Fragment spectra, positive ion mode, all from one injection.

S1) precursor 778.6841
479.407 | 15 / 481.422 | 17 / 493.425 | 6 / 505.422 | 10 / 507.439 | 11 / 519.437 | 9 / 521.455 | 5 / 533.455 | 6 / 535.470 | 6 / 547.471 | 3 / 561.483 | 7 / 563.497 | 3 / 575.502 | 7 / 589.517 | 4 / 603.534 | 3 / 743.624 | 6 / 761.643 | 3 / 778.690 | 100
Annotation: Level 3: TG 45:2 | C48H88O6 | [M+NH4]+. tR 586 s.
Peak formulas, by exact mass: 778.690 C48H92NO6+ precursor; 603.534 C39H71O4+; 589.517 C38H69O4+; 575.502 C37H67O4+; 547.471 C35H63O4+; 535.470 C34H63O4+; 533.455 C34H61O4+; 521.455 C33H61O4+; 507.439 C32H59O4+; 505.422 C32H57O4+; 493.425 C31H57O4+; 479.407 C30H55O4+

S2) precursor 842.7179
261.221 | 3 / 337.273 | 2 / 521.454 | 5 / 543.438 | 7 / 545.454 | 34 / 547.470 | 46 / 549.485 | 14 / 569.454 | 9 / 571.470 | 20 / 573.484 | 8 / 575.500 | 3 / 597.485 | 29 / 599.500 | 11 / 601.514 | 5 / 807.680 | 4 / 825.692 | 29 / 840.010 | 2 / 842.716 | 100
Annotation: triacylglycerol; TG 50:5; C53H92O6; [M+NH4]+. tR 591 s.
Peak formulas, by exact mass: 842.716 C53H96NO6+ precursor; 825.692 C53H93O6+ loss of NH3; 599.500 C39H67O4+; 597.485 C39H65O4+; 571.470 C37H63O4+; 569.454 C37H61O4+; 549.485 C35H65O4+; 547.470 C35H63O4+; 545.454 C35H61O4+; 543.438 C35H59O4+; 521.454 C33H61O4+; 337.273 C21H37O3+; 261.221 C18H29O+

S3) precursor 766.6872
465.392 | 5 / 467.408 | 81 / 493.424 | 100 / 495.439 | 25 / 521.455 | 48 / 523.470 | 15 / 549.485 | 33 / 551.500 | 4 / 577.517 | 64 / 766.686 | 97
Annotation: [M+NH4]+ of TG 44:1, C47H88O6 (rule-based lipid annotation). Sum composition; the individual chains are not resolved. tR 592 s.
Peak formulas, by exact mass: 766.686 C47H92NO6+ precursor; 577.517 C37H69O4+; 549.485 C35H65O4+; 523.470 C33H63O4+; 521.455 C33H61O4+; 495.439 C31H59O4+; 493.424 C31H57O4+; 467.408 C29H55O4+; 465.392 C29H53O4+

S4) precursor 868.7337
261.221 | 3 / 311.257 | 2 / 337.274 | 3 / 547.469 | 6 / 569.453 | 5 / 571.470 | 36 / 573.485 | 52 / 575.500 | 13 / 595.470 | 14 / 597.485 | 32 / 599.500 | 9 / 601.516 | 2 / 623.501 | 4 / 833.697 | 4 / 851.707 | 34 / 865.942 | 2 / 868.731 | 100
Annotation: [M+NH4]+ of TG 52:6, C55H94O6 (rule-based lipid annotation). tR 593 s.
Peak formulas, by exact mass: 868.731 C55H98NO6+ precursor; 623.501 C41H67O4+; 597.485 C39H65O4+; 595.470 C39H63O4+; 575.500 C37H67O4+; 573.485 C37H65O4+; 571.470 C37H63O4+; 547.469 C35H63O4+; 337.274 C21H37O3+; 261.221 C18H29O+

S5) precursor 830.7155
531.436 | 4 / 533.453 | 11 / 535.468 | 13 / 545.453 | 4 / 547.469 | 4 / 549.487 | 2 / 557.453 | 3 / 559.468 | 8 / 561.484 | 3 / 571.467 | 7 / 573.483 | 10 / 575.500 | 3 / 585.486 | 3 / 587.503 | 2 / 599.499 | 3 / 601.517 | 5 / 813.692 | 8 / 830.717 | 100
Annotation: Lipid: TG 49:4 (C52H92O6, [M+NH4]+). tR 594 s.
Peak formulas, by exact mass: 830.717 C52H96NO6+ precursor; 601.517 C39H69O4+; 587.503 C38H67O4+; 585.486 C38H65O4+; 575.500 C37H67O4+; 549.487 C35H65O4+

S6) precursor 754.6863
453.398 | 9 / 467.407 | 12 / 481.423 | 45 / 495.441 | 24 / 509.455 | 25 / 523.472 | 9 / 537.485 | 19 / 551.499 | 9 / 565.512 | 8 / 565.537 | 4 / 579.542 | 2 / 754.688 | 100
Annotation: Lipid: TG 43:0 (C46H88O6, [M+NH4]+). tR 599 s.
Peak formulas, by exact mass: 754.688 C46H92NO6+ precursor; 537.485 C34H65O4+; 523.472 C33H63O4+; 509.455 C32H61O4+; 495.441 C31H59O4+; 481.423 C30H57O4+

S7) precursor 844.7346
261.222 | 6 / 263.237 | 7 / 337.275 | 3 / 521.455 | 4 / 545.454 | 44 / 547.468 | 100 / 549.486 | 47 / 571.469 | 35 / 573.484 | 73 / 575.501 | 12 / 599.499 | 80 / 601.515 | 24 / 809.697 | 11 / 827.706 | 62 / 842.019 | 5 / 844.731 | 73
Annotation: [M+NH4]+ of TG 50:4, C53H94O6 (rule-based lipid annotation). tR 600 s.
Peak formulas, by exact mass: 844.731 C53H98NO6+ precursor; 575.501 C37H67O4+; 571.469 C37H63O4+; 549.486 C35H65O4+; 545.454 C35H61O4+; 521.455 C33H61O4+; 263.237 C18H31O+; 261.222 C18H29O+

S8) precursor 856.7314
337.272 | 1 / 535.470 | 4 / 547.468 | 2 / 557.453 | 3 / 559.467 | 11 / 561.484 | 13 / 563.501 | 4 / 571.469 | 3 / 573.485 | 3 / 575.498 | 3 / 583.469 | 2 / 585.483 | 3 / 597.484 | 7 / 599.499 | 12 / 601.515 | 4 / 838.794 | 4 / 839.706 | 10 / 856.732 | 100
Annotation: Level 3: TG 51:5 | C54H94O6 | [M+NH4]+. tR 600 s.
Peak formulas, by exact mass: 856.732 C54H98NO6+ precursor; 573.485 C37H65O4+; 571.469 C37H63O4+; 563.501 C36H67O4+; 535.470 C34H63O4+

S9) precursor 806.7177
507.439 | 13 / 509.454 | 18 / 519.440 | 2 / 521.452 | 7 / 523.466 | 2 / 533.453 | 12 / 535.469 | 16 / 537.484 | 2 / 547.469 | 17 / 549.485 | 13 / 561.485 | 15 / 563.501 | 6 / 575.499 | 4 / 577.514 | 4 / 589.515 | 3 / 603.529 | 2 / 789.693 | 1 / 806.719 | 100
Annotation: [M+NH4]+ of TG 47:2, C50H92O6 (rule-based lipid annotation). tR 605 s.
Peak formulas, by exact mass: 806.719 C50H96NO6+ precursor; 789.693 C50H93O6+ loss of NH3; 563.501 C36H67O4+; 561.485 C36H65O4+; 549.485 C35H65O4+; 547.469 C35H63O4+; 519.440 C33H59O4+; 509.454 C32H61O4+; 507.439 C32H59O4+

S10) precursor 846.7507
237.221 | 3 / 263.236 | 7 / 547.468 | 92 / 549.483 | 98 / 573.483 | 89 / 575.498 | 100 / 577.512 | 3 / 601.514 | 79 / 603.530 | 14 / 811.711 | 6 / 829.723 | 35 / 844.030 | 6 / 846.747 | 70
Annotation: triacylglycerol; TG 50:3; C53H96O6; [M+NH4]+. tR 610 s.
Peak formulas, by exact mass: 846.747 C53H100NO6+ precursor; 829.723 C53H97O6+ loss of NH3; 263.236 C18H31O+

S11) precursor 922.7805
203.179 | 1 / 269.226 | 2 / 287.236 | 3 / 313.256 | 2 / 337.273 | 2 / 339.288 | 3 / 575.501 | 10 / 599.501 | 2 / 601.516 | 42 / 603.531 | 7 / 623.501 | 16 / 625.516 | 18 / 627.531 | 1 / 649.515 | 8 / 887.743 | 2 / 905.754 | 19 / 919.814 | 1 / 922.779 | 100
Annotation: Level 3: TG 56:7 | C59H100O6 | [M+NH4]+. tR 615 s.
Peak formulas, by exact mass: 922.779 C59H104NO6+ precursor; 625.516 C41H69O4+; 623.501 C41H67O4+; 601.516 C39H69O4+; 599.501 C39H67O4+; 575.501 C37H67O4+; 339.288 C21H39O3+; 337.273 C21H37O3+; 287.236 C20H31O+; 269.226 C20H29+

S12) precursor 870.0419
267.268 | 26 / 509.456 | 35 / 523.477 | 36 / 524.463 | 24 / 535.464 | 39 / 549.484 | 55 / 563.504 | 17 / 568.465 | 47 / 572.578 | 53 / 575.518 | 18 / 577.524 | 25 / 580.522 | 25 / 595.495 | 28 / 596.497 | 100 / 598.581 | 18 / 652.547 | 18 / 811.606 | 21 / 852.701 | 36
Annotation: No confident match or formula. tR 617 s.

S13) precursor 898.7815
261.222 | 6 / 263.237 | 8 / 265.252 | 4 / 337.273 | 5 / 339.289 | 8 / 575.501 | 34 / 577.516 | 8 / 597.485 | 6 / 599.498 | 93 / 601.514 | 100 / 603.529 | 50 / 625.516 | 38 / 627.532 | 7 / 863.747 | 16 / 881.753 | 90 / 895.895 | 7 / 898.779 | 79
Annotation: Lipid: TG 54:5 (C57H100O6, [M+NH4]+). tR 618 s.
Peak formulas, by exact mass: 898.779 C57H104NO6+ precursor; 863.747 C57H99O5+ loss of H2O + NH3; 627.532 C41H71O4+; 625.516 C41H69O4+; 597.485 C39H65O4+; 575.501 C37H67O4+; 339.289 C21H39O3+; 337.273 C21H37O3+; 265.252 C18H33O+; 263.237 C18H31O+; 261.222 C18H29O+

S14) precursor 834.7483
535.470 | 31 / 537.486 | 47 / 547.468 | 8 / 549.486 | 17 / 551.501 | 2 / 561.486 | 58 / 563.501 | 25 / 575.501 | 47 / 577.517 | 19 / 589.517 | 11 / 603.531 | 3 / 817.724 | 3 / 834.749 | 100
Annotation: triacylglycerol; TG 49:2; C52H96O6; [M+NH4]+. tR 620 s.
Peak formulas, by exact mass: 834.749 C52H100NO6+ precursor; 817.724 C52H97O6+ loss of NH3; 603.531 C39H71O4+; 589.517 C38H69O4+; 577.517 C37H69O4+; 575.501 C37H67O4+; 563.501 C36H67O4+; 561.486 C36H65O4+; 549.486 C35H65O4+; 537.486 C34H65O4+; 535.470 C34H63O4+

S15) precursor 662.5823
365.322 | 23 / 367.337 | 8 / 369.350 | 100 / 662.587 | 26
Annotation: [M+NH4]+ of CE 18:4, C45H72O2 (rule-based lipid annotation). Double-bond position and branching are not determined. tR 622 s.
Peak formulas, by exact mass: 662.587 C45H76NO2+ precursor; 369.350 C27H45+; 367.337 C27H43+; 365.322 C27H41+

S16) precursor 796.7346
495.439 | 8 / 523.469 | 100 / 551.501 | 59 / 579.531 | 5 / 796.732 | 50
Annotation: Level 3: TG 46:0 | C49H94O6 | [M+NH4]+. tR 622 s.
Peak formulas, by exact mass: 796.732 C49H98NO6+ precursor; 551.501 C35H67O4+; 495.439 C31H59O4+

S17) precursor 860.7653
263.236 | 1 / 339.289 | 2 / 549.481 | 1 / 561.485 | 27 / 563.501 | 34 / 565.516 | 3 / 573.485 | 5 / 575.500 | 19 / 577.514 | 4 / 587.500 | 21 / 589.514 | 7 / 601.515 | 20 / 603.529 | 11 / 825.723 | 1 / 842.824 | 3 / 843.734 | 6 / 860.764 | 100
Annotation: [M+NH4]+ of TG 51:3, C54H98O6 (rule-based lipid annotation). tR 624 s.
Peak formulas, by exact mass: 860.764 C54H102NO6+ precursor; 587.500 C38H67O4+; 573.485 C37H65O4+; 563.501 C36H67O4+; 561.485 C36H65O4+; 339.289 C21H39O3+

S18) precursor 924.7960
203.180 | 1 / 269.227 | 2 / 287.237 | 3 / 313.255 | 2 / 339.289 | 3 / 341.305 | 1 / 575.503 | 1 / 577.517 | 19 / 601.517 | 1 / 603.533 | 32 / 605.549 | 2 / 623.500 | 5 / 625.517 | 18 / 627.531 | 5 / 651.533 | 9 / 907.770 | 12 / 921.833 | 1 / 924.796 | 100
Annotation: Level 3: TG 56:6 | C59H102O6 | [M+NH4]+. tR 629 s.
Peak formulas, by exact mass: 924.796 C59H106NO6+ precursor; 907.770 C59H103O6+ loss of NH3; 651.533 C43H71O4+; 625.517 C41H69O4+; 623.500 C41H67O4+; 605.549 C39H73O4+; 603.533 C39H71O4+; 601.517 C39H69O4+; 577.517 C37H69O4+; 339.289 C21H39O3+; 287.237 C20H31O+; 269.227 C20H29+; 203.180 C15H23+

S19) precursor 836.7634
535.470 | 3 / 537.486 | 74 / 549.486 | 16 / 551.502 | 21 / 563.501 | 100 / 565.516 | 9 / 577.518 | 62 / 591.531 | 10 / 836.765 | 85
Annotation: Level 3: TG 49:1 | C52H98O6 | [M+NH4]+. tR 630 s.
Peak formulas, by exact mass: 836.765 C52H102NO6+ precursor; 577.518 C37H69O4+; 565.516 C36H69O4+; 563.501 C36H67O4+; 551.502 C35H67O4+; 549.486 C35H65O4+; 537.486 C34H65O4+

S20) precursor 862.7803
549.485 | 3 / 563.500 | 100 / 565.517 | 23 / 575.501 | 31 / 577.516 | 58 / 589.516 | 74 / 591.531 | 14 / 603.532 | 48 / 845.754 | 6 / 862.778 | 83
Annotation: Lipid: TG 51:2 (C54H100O6, [M+NH4]+). Only the total of carbons and double bonds is known. tR 630 s.
Peak formulas, by exact mass: 862.778 C54H104NO6+ precursor; 603.532 C39H71O4+; 591.531 C38H71O4+; 589.516 C38H69O4+; 577.516 C37H69O4+; 575.501 C37H67O4+; 565.517 C36H69O4+

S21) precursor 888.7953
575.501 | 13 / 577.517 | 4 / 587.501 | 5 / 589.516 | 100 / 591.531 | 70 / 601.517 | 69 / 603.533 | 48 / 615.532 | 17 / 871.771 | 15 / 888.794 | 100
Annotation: Lipid: TG 53:3 (C56H102O6, [M+NH4]+). tR 633 s.
Peak formulas, by exact mass: 888.794 C56H106NO6+ precursor; 871.771 C56H103O6+ loss of NH3; 615.532 C40H71O4+; 603.533 C39H71O4+; 601.517 C39H69O4+; 589.516 C38H69O4+; 587.501 C38H67O4+; 575.501 C37H67O4+

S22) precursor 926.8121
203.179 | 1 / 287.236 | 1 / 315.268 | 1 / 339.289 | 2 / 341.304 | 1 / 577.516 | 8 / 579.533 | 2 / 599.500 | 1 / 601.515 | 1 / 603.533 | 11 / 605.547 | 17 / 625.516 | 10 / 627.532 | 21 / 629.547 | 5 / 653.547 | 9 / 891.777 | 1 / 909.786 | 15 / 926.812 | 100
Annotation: triacylglycerol; TG 56:5; C59H104O6; [M+NH4]+. tR 637 s.
Peak formulas, by exact mass: 926.812 C59H108NO6+ precursor; 909.786 C59H105O6+ loss of NH3; 891.777 C59H103O5+ loss of H2O + NH3; 653.547 C43H73O4+; 629.547 C41H73O4+; 627.532 C41H71O4+; 605.547 C39H73O4+; 603.533 C39H71O4+; 579.533 C37H71O4+; 577.516 C37H69O4+; 341.304 C21H41O3+; 339.289 C21H39O3+; 315.268 C22H35O+; 287.236 C20H31O+; 203.179 C15H23+

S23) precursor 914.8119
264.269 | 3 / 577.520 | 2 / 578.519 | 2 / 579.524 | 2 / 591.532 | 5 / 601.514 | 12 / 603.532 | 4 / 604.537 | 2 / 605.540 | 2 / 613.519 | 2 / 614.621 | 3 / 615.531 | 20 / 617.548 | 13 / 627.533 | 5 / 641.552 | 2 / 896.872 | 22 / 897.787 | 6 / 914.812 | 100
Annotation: Level 3: TG 55:4 | C58H104O6 | [M+NH4]+. tR 639 s.
Peak formulas, by exact mass: 914.812 C58H108NO6+ precursor; 897.787 C58H105O6+ loss of NH3; 641.552 C42H73O4+; 627.533 C41H71O4+; 617.548 C40H73O4+; 615.531 C40H71O4+; 614.621 C42H80NO+; 613.519 C40H69O4+; 603.532 C39H71O4+; 591.532 C38H71O4+; 577.520 C37H69O4+; 264.269 C18H34N+

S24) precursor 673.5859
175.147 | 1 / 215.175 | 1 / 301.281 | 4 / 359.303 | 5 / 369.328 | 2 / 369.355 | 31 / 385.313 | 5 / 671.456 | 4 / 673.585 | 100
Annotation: No annotation. tR 640 s.

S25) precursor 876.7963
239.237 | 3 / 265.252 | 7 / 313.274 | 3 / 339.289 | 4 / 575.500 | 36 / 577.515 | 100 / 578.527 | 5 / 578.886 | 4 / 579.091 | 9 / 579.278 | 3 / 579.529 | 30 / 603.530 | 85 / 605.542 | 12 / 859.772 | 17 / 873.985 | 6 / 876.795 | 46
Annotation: Level 3: TG 52:2 | C55H102O6 | [M+NH4]+. tR 640 s.
Peak formulas, by exact mass: 876.795 C55H106NO6+ precursor; 859.772 C55H103O6+ loss of NH3; 575.500 C37H67O4+; 265.252 C18H33O+

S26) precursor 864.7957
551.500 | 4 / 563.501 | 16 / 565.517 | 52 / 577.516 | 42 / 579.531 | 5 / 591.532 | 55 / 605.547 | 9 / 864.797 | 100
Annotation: [M+NH4]+ of TG 51:1, C54H102O6 (rule-based lipid annotation). tR 646 s.
Peak formulas, by exact mass: 864.797 C54H106NO6+ precursor; 591.532 C38H71O4+; 577.516 C37H69O4+; 565.517 C36H69O4+; 563.501 C36H67O4+

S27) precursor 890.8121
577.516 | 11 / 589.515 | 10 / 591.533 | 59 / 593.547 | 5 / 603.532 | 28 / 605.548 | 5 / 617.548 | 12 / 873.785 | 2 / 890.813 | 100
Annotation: Level 3: TG 53:2 | C56H104O6 | [M+NH4]+. tR 650 s.
Peak formulas, by exact mass: 890.813 C56H108NO6+ precursor; 617.548 C40H73O4+; 605.548 C39H73O4+; 603.532 C39H71O4+; 593.547 C38H73O4+; 591.533 C38H71O4+; 577.516 C37H69O4+

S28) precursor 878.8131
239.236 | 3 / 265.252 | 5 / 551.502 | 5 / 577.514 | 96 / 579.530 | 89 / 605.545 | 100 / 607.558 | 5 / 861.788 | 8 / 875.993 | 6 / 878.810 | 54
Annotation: [M+NH4]+ of TG 52:1, C55H104O6 (rule-based lipid annotation). tR 651 s.
Peak formulas, by exact mass: 878.810 C55H108NO6+ precursor; 861.788 C55H105O6+ loss of NH3; 551.502 C35H67O4+; 265.252 C18H33O+

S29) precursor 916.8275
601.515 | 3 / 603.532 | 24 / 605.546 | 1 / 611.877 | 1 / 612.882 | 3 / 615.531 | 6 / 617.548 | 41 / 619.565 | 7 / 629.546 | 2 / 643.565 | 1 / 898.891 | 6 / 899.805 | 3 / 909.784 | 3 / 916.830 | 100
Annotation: Lipid: TG 55:3 (C58H106O6, [M+NH4]+). tR 651 s.
Peak formulas, by exact mass: 916.830 C58H110NO6+ precursor; 899.805 C58H107O6+ loss of NH3; 619.565 C40H75O4+; 617.548 C40H73O4+; 603.532 C39H71O4+

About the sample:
Sample origin: Homo sapiens
Sample: treatment: aromatase inhibitor therapy; time: 3 months; material: serum; clinical group: stopped therapy within 6 months due to arthralgia; method: positive mode
Project: Metabolomics Workbench ST000695 - GNPS - Pilot metabolomics study of aromatase inhibitor associated arthralgias
Repository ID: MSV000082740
